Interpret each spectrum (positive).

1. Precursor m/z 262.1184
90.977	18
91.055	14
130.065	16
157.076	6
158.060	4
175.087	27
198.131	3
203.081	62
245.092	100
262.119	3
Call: The ion is C13H16N3O3+. It comes off at 2.4 min.

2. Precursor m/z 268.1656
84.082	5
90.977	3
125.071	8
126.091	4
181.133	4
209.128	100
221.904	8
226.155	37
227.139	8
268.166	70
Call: C13H22N3O3+; most likely C13H21N3O3 as [M+H]+. No structure assigned. It comes off at 2.5 min.
Ranked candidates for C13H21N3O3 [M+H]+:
  0.21 CC(=O)NCCCCC1NC(=O)C2CCCN2C1=O (in silico)
  0.79 none of these

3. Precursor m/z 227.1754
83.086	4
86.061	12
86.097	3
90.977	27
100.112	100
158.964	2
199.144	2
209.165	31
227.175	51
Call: The ion is C12H23N2O2+. It comes off at 2.5 min.

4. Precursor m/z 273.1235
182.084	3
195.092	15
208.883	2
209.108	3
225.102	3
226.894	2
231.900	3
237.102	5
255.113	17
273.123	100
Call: C15H17N2O3+; most likely C15H16N2O3 as [M+H]+. No structure assigned. Likely class: Harmala alkaloids. It comes off at 2.8 min.
Ranked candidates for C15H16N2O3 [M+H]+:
  0.19 OCC(O)C(O)Cc1nccc2c1[nH]c1ccccc12 (in silico)
  0.04 4-(9H-Pyrido[3,4-b]indol-1-yl)-1,2,4-butanetriol, OCC(O)CC(O)c1nccc2c1[nH]c1ccccc12
  0.77 none of these

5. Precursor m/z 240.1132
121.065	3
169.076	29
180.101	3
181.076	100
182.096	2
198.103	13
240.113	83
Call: C14H14N3O+; most likely C14H13N3O as [M+H]+. No structure assigned. It comes off at 2.9 min.
Ranked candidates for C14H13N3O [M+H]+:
  0.10 CC(=O)NCc1nccc2c1[nH]c1ccccc12 (in silico)
  0.05 N-(4-quinoxalin-6-ylbut-3-ynyl)acetamide, CC(=O)NCCC#Cc1ccc2nccnc2c1
  0.04 N-(4-quinoxalin-2-ylbut-3-ynyl)acetamide, CC(=O)NCCC#Cc1cnc2ccccc2n1
  0.81 none of these

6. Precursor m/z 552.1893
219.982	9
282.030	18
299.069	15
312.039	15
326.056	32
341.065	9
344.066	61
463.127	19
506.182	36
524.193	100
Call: No confident match or formula. It comes off at 2.9 min.

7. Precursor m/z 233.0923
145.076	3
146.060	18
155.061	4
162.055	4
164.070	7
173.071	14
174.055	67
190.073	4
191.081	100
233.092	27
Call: The ion is C12H13N2O3+. May be an in-source fragment. It comes off at 3.0 min.

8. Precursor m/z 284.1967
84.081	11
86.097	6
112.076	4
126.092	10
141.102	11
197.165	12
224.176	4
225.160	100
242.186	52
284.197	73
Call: C14H26N3O3+; most likely C14H25N3O3 as [M+H]+. No structure assigned. It comes off at 3.2 min.
Ranked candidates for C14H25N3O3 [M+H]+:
  0.13 CC(=O)NCCCCC1NC(=O)C(CC(C)C)NC1=O (in silico)
  0.87 none of these

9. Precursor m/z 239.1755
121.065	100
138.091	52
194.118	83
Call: C13H23N2O2+; most likely C13H19NO2 as [M+NH4]+. No structure assigned. Likely class: Phenols. It comes off at 3.4 min.
Ranked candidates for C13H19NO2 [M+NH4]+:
  0.13 CCC(C)C(=O)NCCc1ccc(O)cc1
  0.08 C5:0 Tyramine, CCCCC(=O)NCCc1ccc(O)cc1
  0.06 N-[2-(4-hydroxyphenyl)ethyl]-3-methylbutanamide, CC(C)CC(=O)NCCc1ccc(O)cc1
  0.73 none of these

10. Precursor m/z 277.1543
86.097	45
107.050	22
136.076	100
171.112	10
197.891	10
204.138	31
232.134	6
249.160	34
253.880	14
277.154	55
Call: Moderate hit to Cyclo(Tyr-Leu), CC(C)CC1NC(=O)C(Cc2ccc(O)cc2)NC1=O; C15H20N2O3 as [M+H]+. The formula is firmer than the structure. It comes off at 3.5 min.

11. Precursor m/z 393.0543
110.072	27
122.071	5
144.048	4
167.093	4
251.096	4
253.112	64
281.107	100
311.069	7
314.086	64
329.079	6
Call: No annotation. It comes off at 3.5 min.

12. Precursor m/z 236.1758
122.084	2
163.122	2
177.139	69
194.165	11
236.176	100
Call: The ion is C13H22N3O+. It comes off at 3.6 min.

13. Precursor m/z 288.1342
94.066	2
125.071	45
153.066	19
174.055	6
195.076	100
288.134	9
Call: The ion is C15H18N3O3+. It comes off at 3.7 min.

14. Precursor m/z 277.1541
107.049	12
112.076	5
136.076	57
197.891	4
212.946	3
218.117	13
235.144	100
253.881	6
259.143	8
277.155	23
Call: The ion is C15H21N2O3+. It comes off at 3.9 min.

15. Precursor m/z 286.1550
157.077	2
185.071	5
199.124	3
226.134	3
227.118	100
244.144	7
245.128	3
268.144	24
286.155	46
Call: C16H20N3O2+; most likely C16H19N3O2 as [M+H]+. No structure assigned. It comes off at 4.5 min.

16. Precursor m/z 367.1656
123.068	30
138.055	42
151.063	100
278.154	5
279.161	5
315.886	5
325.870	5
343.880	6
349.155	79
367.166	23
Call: C21H23N2O4+; most likely C21H22N2O4 as [M+H]+. No structure assigned. It comes off at 4.5 min.

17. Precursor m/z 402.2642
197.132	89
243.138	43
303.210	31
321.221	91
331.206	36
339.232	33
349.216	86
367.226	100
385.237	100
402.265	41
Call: The ion is C24H36NO4+. Likely class: Steroids and steroid derivatives. It comes off at 4.7 min.

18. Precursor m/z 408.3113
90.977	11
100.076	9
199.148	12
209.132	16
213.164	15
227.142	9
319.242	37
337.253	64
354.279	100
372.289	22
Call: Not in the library, but it fragments like a known compound (CC(CCC(=O)OCCN)C1CCC2C3C(O)CC4CC(O)CCC4(C)C3CC(O)C12C) offset by -44.0262 = -C2H4O. So [M+H]+ of C24H41NO4. The scaffold is a hypothesis. It comes off at 4.8 min.

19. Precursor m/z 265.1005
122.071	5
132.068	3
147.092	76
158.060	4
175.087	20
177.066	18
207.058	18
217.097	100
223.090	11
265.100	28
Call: Tentative composition C13H17N2O2S+. It comes off at 4.8 min.

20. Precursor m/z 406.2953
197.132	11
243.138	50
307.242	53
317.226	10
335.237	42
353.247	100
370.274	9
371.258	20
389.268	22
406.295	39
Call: The ion is C24H40NO4+. Likely class: Steroids and steroid derivatives. It comes off at 5.1 min.

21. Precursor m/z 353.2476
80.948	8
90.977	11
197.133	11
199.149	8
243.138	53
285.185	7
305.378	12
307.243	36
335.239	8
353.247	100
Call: The ion is C24H33O2+. It comes off at 5.1 min.

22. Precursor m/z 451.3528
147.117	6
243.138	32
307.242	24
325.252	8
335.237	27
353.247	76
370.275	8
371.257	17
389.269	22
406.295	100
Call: C26H47N2O4+; most likely C26H43NO4 as [M+NH4]+. No structure assigned. It comes off at 5.2 min.
Ranked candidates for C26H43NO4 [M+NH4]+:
  0.21 CC(CCC(=O)N(C)C)C1CCC2C3C(O)CC4CC(O)CCC4(C)C3CC(=O)C12C (in silico)
  0.79 none of these

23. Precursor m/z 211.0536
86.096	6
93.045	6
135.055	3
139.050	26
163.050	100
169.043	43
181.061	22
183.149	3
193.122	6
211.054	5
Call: Tentative composition C9H11N2O2S+. It comes off at 5.2 min.

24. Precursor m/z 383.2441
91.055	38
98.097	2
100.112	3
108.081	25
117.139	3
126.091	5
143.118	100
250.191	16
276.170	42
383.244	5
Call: The ion is C22H31N4O2+. It comes off at 5.7 min.

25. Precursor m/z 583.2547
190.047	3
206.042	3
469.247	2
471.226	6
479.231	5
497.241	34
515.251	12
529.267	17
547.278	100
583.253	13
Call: C30H41ClN2NaO6+; most likely C30H41ClN2O6 as [M+Na]+. No structure assigned. It comes off at 6.3 min.
Ranked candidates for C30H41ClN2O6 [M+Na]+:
  0.14 COC(C)C1C(C)CC2C3CC4C=CC(O)=C5C(=O)NC(CCCNC(=O)C=CCC4C3C(O)C(Cl)C21)C5=O (in silico)
  0.86 none of these

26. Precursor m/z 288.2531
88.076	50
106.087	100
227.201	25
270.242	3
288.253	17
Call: Lauryl diethanolamide, CCCCCCCCCCCC(=O)N(CCO)CCO or a close isomer (C16H33NO3, [M+H]+). It comes off at 6.4 min.
Ranked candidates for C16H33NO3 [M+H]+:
  0.16 Lauryl diethanolamide, CCCCCCCCCCCC(=O)N(CCO)CCO
  0.84 none of these

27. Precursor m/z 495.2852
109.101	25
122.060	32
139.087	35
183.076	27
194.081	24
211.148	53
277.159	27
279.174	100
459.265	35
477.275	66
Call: [M+H]+ of C29H38N2O5; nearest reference CCC1C(C)CC2C3CC4=CCC(=O)c5c(O)[nH]c(c5O)CCCNC(=O)C=CCC4C3C3OC3C12, or a close isomer. It comes off at 6.5 min.

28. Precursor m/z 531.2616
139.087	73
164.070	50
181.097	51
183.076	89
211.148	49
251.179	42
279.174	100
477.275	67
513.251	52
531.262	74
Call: C29H40ClN2O5+; most likely C29H39ClN2O5 as [M+H]+. No structure assigned. Likely class: Prenol lipids. It comes off at 6.7 min.
Ranked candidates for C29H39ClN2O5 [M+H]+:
  0.25 capsimycin D, CCC1C(C)CC2C3CC4C=CC(=O)C5=C(O)C(CCCNC(=O)C=CCC4C3C(O)C(Cl)C12)NC5=O
  0.12 pactamide F, CCC1CC2CC3C4CC=CC(=O)NCCCC5NC(=O)C(=C5O)C(=O)C=CC4CCC3C2C1(O)CCl
  0.63 none of these

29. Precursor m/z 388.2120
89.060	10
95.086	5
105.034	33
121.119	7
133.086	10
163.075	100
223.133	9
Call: The ion is C22H30NO5+. It comes off at 6.7 min.

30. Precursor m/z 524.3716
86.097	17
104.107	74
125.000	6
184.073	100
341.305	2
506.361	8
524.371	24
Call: Fragments are those of a lysophosphatidylcholine. Mass fits LPC 18:0, C26H54NO7P, as [M+H]+. It comes off at 6.8 min.

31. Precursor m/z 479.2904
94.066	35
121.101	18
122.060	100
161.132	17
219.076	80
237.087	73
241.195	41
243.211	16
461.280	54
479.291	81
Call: The ion is C29H39N2O4+. It comes off at 6.8 min.

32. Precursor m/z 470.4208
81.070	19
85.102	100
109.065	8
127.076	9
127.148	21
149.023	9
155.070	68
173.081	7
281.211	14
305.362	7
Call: The ion is C28H56NO4+. It comes off at 7.2 min.

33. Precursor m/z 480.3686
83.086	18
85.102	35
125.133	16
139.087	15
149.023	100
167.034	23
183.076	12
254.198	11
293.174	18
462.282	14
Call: C28H50NO5+; most likely C28H46O5 as [M+NH4]+. No structure assigned. It comes off at 7.2 min.

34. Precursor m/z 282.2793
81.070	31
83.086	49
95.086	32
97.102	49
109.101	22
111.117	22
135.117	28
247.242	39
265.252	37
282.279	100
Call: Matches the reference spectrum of FA 18:1 amide: C18H35NO, ion [M+H]+. It comes off at 7.2 min.

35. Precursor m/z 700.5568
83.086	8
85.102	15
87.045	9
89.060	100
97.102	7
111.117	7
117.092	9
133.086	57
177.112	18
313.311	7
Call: C36H78NO11+; most likely C36H74O11 as [M+NH4]+. No structure assigned. It comes off at 7.6 min.
Ranked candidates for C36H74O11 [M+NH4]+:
  0.50 CCCCCCCCCCCCCCCCOCCOCCOCCOCCOCCOCCOCCOCCOCCOCCO
  0.50 none of these

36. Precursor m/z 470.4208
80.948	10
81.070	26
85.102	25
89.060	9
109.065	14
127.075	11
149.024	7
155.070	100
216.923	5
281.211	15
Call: The ion is C28H56NO4+. It comes off at 7.6 min.

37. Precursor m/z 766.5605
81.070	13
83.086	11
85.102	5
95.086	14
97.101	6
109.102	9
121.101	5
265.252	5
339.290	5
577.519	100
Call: [M+NH4]+ of PG 34:1, C40H77O10P (rule-based lipid annotation). Only the total of carbons and double bonds is known. It comes off at 8.9 min.

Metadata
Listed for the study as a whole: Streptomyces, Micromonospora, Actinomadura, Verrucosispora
Mass spectrometer: Q Exactive
Extract: ethyl acetate
Time: 7 days
Strain: PTE-067
Medium: medium A1
Method: Q Exactive, C18, positive mode
Material: bacterial culture crude extract
Dataset: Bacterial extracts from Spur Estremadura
